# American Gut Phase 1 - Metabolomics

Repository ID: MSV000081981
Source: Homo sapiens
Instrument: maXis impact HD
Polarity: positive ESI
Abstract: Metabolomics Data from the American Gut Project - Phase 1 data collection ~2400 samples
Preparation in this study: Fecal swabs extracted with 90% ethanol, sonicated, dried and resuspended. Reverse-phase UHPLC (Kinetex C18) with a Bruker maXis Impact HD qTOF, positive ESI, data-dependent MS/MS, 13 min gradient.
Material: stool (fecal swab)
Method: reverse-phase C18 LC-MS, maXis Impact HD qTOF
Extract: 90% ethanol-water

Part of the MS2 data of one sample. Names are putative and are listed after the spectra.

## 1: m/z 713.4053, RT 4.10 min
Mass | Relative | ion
357.205 | 1000 | C22H29O4+
339.195 | 750 | C22H27O3+
358.211 | 269 | 
311.200 | 190 | C21H27O2+
340.201 | 163 | 
293.190 | 138 | C21H25O+
147.079 | 113 | C10H11O+
265.157 | 112 | C19H21O+
225.125 | 103 | C16H17O+
312.204 | 101 | 
177.128 | 91 | 
253.158 | 68 | C18H21O+
135.079 | 64 | C9H11O+
203.142 | 57 | C14H19O+
159.080 | 49 | C11H11O+
121.065 | 49 | 
266.162 | 48 | 
161.095 | 46 | C11H13O+
359.218 | 46 | C22H31O4+
341.203 | 44 | 
171.078 | 43 | C12H11O+
165.089 | 40 | C10H13O2+
267.170 | 40 | 
## 2: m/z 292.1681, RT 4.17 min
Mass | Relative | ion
216.092 | 1000 | 
231.115 | 882 | C18H15+
215.083 | 848 | C17H11+
292.167 | 599 | C20H22NO+ (precursor)
290.268 | 559 | 
228.231 | 401 | 
229.095 | 241 | 
232.121 | 192 | 
202.077 | 188 | 
178.076 | 152 | 
217.094 | 143 | 
203.085 | 122 | C16H11+
229.239 | 106 | 
264.179 | 80 | 
115.051 | 78 | 
229.267 | 72 | 
153.067 | 70 | C12H9+
241.174 | 65 | 
204.003 | 63 | 
205.092 | 59 | 
207.011 | 57 | 
152.053 | 55 | 
228.092 | 51 | 
95.049 | 49 | C6H7O+
142.060 | 49 | 
227.091 | 49 | 
265.174 | 49 | 
179.086 | 46 | 
## 3: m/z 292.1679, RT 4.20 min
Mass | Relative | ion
215.084 | 1000 | C17H11+
231.116 | 857 | C18H15+
292.169 | 571 | C20H22NO+ (precursor)
290.269 | 356 | 
216.090 | 343 | 
217.094 | 260 | 
232.119 | 185 | 
219.114 | 128 | C17H15+
204.092 | 116 | 
228.230 | 106 | 
153.062 | 95 | 
191.088 | 88 | 
229.102 | 88 | 
228.091 | 86 | 
203.079 | 81 | 
232.049 | 75 | 
178.081 | 64 | 
227.113 | 61 | 
219.071 | 57 | 
115.048 | 51 | 
137.131 | 51 | C10H17+
147.118 | 51 | 
154.076 | 51 | 
273.182 | 51 | 
289.780 | 50 | 
195.111 | 44 | 
216.050 | 44 | 
272.249 | 44 | 
## 4: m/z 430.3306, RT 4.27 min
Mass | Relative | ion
412.317 | 1000 | C27H42NO2+
410.301 | 356 | 
413.325 | 282 | 
271.205 | 215 | C19H27O+
411.304 | 153 | 
428.316 | 139 | 
430.329 | 136 | C27H44NO3+ (precursor)
140.107 | 94 | 
414.334 | 94 | 
112.075 | 91 | C6H10NO+
161.133 | 83 | 
399.288 | 66 | C26H39O3+
119.084 | 51 | C9H11+
159.079 | 47 | C11H11O+
121.099 | 41 | C9H13+
394.306 | 40 | C27H40NO+
## 5: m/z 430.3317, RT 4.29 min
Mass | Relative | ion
412.320 | 1000 | C27H42NO2+
410.306 | 435 | 
413.322 | 235 | 
430.331 | 224 | C27H44NO3+ (precursor)
161.131 | 185 | C12H17+
271.202 | 181 | C19H27O+
112.075 | 146 | C6H10NO+
411.304 | 142 | 
414.333 | 87 | 
428.311 | 75 | 
201.125 | 46 | C14H17O+
269.195 | 46 | 
415.246 | 45 | 
## 6: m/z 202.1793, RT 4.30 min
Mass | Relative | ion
202.179 | 1000 | C11H24NO2+ (precursor)
174.184 | 410 | C10H24NO+
184.170 | 96 | 
156.173 | 39 | C10H22N+
175.172 | 27 | 
185.173 | 27 | 
## 7: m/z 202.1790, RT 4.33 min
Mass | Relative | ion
202.178 | 1000 | C11H24NO2+ (precursor)
174.183 | 329 | C10H24NO+
184.169 | 180 | C11H22NO+
175.185 | 34 | 
156.174 | 31 | C10H22N+
## 8: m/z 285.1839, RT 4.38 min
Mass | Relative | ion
121.063 | 1000 | C8H9O+
285.184 | 726 | C19H25O2+ (precursor)
151.110 | 237 | C10H15O+
147.115 | 211 | C11H15+
267.173 | 171 | C19H23O+
122.067 | 87 | 
135.079 | 55 | C9H11O+
133.099 | 54 | C10H13+
147.079 | 53 | C10H11O+
173.095 | 53 | C12H13O+
159.115 | 52 | C12H15+
## 9: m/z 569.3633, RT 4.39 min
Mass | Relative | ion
285.184 | 1000 | C19H25O2+
121.063 | 294 | C8H9O+
286.186 | 185 | 
267.174 | 120 | C19H23O+
151.111 | 90 | C10H15O+
147.115 | 90 | C11H15+
## 10: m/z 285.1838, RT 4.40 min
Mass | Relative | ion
121.063 | 1000 | C8H9O+
285.183 | 779 | C19H25O2+ (precursor)
151.110 | 223 | C10H15O+
147.115 | 201 | C11H15+
267.174 | 176 | C19H23O+
122.066 | 95 | 
268.177 | 51 | 
135.079 | 48 | C9H11O+
133.100 | 48 | C10H13+
147.080 | 45 | C10H11O+
159.116 | 43 | C12H15+
## 11: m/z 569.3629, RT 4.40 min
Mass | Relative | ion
285.184 | 1000 | C19H25O2+
121.063 | 296 | C8H9O+
286.187 | 213 | 
267.174 | 87 | C19H23O+
151.111 | 63 | C10H15O+
147.116 | 60 | C11H15+
## 12: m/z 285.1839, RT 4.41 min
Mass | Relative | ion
121.063 | 1000 | C8H9O+
285.184 | 729 | C19H25O2+ (precursor)
151.110 | 223 | C10H15O+
147.115 | 208 | C11H15+
267.174 | 169 | C19H23O+
122.067 | 73 | 
135.079 | 63 | C9H11O+
133.100 | 55 | C10H13+
147.080 | 52 | C10H11O+
159.114 | 45 | C12H15+
268.178 | 42 | 
173.095 | 42 | C12H13O+

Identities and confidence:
1 (713.4053): Ion formula C44H57O8+; adduct and structure open. Class: Steroids and steroid derivatives.
2 (292.1681): Ion formula C20H22NO+; adduct and structure open. Class: Dibenzocycloheptenes.
3 (292.1679): Ion formula C20H22NO+; adduct and structure open. Class: Dibenzocycloheptenes.
4 (430.3306): Ion formula C27H44NO3+; adduct and structure open. Possibly formed in the source.
5 (430.3317): Likely formula C27H43NO3 ([M+H]+, ion C27H44NO3+). Class: Steroids and steroid derivatives.
Possible structures for C27H43NO3 [M+H]+ (probability): Peiminine, CC1CCC2N(C1)CC1C3CC4C(CC(=O)C5CC(O)CCC54C)C3CCC1C2(C)O 6% | CC1CNC2C(C)C3C(CC4C5CC=C6CC(O)CCC6(C)C5CCC43C)OC2(O)C1 (in silico) 5% | other 89%
6 (202.1793): Likely formula C11H23NO2 ([M+H]+, ion C11H24NO2+).
Possible structures for C11H23NO2 [M+H]+ (probability): CCCCCCCCN(C=O)CCO (in silico) 18% | other 82%
7 (202.1790): Likely formula C11H23NO2 ([M+H]+, ion C11H24NO2+).
Possible structures for C11H23NO2 [M+H]+ (probability): CCCCCCCCN(C=O)CCO (in silico) 18% | other 82%
8 (285.1839): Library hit: Androsta-1,4-Dien-3,17-Dione; C19H24O2; [M+H]+; CC12C=CC(=O)C=C1CCC1C2CCC2(C)C(=O)CCC12.
9 (569.3633): Ion formula C38H49O4+; adduct and structure open. Class: Steroids and steroid derivatives.
10 (285.1838): Androsta-1,4-Dien-3,17-Dione, C19H24O2, [M+H]+, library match (level 2). SMILES CC12C=CC(=O)C=C1CCC1C2CCC2(C)C(=O)CCC12
11 (569.3629): Ion formula C38H49O4+; adduct and structure open. Class: Steroids and steroid derivatives.
12 (285.1839): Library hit: Androsta-1,4-Dien-3,17-Dione; C19H24O2; [M+H]+; C1=CC2(C)C(=CC1=O)CCC1C2CCC2(C)C(=O)CCC12.
